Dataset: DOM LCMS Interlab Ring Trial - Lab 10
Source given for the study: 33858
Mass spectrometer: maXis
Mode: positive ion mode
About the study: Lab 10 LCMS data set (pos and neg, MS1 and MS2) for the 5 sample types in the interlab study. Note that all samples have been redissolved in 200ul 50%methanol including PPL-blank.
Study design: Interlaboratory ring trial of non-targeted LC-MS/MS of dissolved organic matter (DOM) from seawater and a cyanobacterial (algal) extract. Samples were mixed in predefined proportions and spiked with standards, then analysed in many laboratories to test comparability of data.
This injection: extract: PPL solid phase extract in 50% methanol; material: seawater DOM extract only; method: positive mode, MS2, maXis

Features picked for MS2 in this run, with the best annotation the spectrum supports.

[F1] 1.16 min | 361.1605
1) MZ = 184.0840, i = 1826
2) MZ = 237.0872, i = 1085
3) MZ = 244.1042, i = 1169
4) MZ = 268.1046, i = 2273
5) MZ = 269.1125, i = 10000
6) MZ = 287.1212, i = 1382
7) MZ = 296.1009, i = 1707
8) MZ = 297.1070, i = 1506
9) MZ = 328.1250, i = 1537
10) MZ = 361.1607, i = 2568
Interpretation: C15H25N2O8+; most likely C15H24N2O8 as [M+H]+. No structure assigned.
Fragment ions: 184.0840 = C8H12N2O3+• | 244.1042 = C10H16N2O5+• | 268.1046 = C12H16N2O5+• | 269.1125 = C12H17N2O5+ (C3H8O3 lost) | 297.1070 = C13H17N2O6+ (C2H8O2 lost) | 328.1250 = C14H20N2O7+• | 361.1607 = precursor

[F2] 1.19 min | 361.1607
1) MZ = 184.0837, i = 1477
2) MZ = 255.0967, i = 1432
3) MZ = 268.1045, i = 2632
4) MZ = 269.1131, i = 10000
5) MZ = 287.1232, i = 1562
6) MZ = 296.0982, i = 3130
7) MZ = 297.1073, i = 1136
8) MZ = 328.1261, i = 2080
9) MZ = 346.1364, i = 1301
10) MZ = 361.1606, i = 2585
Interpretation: C15H25N2O8+; most likely C15H24N2O8 as [M+H]+. No structure assigned.
Fragment ions: 184.0837 = C8H12N2O3+• | 255.0967 = C11H15N2O5+ | 268.1045 = C12H16N2O5+• | 269.1131 = C12H17N2O5+ (C3H8O3 lost) | 287.1232 = C12H19N2O6+ (C3H6O2 lost) | 296.0982 = C13H16N2O6+• | 297.1073 = C13H17N2O6+ (C2H8O2 lost) | 328.1261 = C14H20N2O7+• | 346.1364 = C14H22N2O8+• | 361.1606 = precursor

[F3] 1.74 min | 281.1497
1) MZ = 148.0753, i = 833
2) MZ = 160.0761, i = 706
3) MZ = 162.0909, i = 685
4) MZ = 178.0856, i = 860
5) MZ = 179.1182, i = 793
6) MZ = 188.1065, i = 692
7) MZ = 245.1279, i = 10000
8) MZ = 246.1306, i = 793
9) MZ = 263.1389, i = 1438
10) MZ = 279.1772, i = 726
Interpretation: Tentative composition C14H21N2O4+.
Fragment ions: 148.0753 = C9H10NO+ | 160.0761 = C10H10NO+ | 162.0909 = C10H12NO+ | 178.0856 = C10H12NO2+ | 179.1182 = C10H15N2O+ | 188.1065 = C12H14NO+ (C2H7NO3 lost) | 245.1279 = C14H17N2O2+ (2 H2O lost) | 263.1389 = C14H19N2O3+ (H2O lost)

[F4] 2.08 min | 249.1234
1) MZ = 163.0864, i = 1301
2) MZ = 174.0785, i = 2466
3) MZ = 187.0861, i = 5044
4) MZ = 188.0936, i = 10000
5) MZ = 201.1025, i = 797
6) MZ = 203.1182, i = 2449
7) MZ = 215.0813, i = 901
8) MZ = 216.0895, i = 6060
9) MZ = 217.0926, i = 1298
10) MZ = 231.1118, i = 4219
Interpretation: C13H17N2O3+; most likely C13H16N2O3 as [M+H]+. No structure assigned.
Structure candidates for C13H16N2O3 [M+H]+, most likely first: Cc1c(CO)c2c(n1C)C(=O)C=C(N(C)C)C2=O, p=18% | none of these, p=82%
Fragment ions: 163.0864 = C9H11N2O+ (C4H6O2 lost) | 174.0785 = C10H10N2O+• | 187.0861 = C11H11N2O+ (C2H6O2 lost) | 188.0936 = C11H12N2O+• | 201.1025 = C12H13N2O+ (CH4O2 lost) | 203.1182 = C12H15N2O+ (CH2O2 lost) | 215.0813 = C12H11N2O2+ (CH6O lost) | 216.0895 = C12H12N2O2+• | 231.1118 = C13H15N2O2+ (H2O lost)

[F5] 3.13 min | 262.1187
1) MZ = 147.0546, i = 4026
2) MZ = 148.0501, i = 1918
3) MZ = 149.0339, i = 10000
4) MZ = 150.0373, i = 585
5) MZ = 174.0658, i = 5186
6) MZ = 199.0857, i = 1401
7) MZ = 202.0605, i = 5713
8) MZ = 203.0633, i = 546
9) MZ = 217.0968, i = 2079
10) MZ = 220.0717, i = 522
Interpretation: C13H15N3O3, seen as [M+H]+. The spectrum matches Imazapyr, CC(C)C1(C)N=C(c2ncccc2C(=O)O)NC1=O (MSI level 2).
Fragment ions: 147.0546 = C8H7N2O+ | 148.0501 = C7H6N3O+ | 149.0339 = C7H5N2O2+ | 174.0658 = C9H8N3O+ (C4H8O2 lost) | 199.0857 = C12H11N2O+ (CH5NO2 lost) | 202.0605 = C10H8N3O2+ (C3H8O lost) | 217.0968 = C12H13N2O2+ (CH3NO lost) | 220.0717 = C10H10N3O3+ (C3H6 lost)

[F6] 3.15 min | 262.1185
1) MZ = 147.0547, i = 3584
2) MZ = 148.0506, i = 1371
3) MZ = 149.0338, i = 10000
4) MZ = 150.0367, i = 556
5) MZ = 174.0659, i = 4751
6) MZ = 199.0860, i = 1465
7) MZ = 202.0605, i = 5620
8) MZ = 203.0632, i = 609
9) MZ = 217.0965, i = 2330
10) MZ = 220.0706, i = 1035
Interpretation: Level 2: Imazapyr | C13H15N3O3 | [M+H]+ | CC(C)C1(C)N=C(c2ncccc2C(=O)O)NC1=O.
Fragment ions: 147.0547 = C8H7N2O+ | 148.0506 = C7H6N3O+ | 149.0338 = C7H5N2O2+ | 174.0659 = C9H8N3O+ (C4H8O2 lost) | 199.0860 = C12H11N2O+ (CH5NO2 lost) | 202.0605 = C10H8N3O2+ (C3H8O lost) | 217.0965 = C12H13N2O2+ (CH3NO lost) | 220.0706 = C10H10N3O3+ (C3H6 lost)

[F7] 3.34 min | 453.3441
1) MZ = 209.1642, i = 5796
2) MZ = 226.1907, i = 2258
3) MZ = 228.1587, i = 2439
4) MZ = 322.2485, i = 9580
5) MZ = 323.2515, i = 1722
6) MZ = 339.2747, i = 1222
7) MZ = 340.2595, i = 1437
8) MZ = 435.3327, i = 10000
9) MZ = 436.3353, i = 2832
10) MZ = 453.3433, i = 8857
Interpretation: The ion is C24H45N4O4+.
Fragment ions: 209.1642 = C12H21N2O+ | 226.1907 = C12H24N3O+ | 228.1587 = C12H22NO3+ | 322.2485 = C18H32N3O2+ | 339.2747 = C18H35N4O2+ | 435.3327 = C24H43N4O3+ (H2O lost) | 453.3433 = precursor

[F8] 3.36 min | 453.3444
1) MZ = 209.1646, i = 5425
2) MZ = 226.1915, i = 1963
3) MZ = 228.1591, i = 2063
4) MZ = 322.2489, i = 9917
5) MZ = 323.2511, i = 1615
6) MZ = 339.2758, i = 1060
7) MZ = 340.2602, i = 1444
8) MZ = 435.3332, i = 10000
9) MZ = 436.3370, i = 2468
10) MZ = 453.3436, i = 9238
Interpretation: The ion is C24H45N4O4+.
Fragment ions: 209.1646 = C12H21N2O+ | 226.1915 = C12H24N3O+ | 228.1591 = C12H22NO3+ | 322.2489 = C18H32N3O2+ | 435.3332 = C24H43N4O3+ (H2O lost) | 453.3436 = precursor
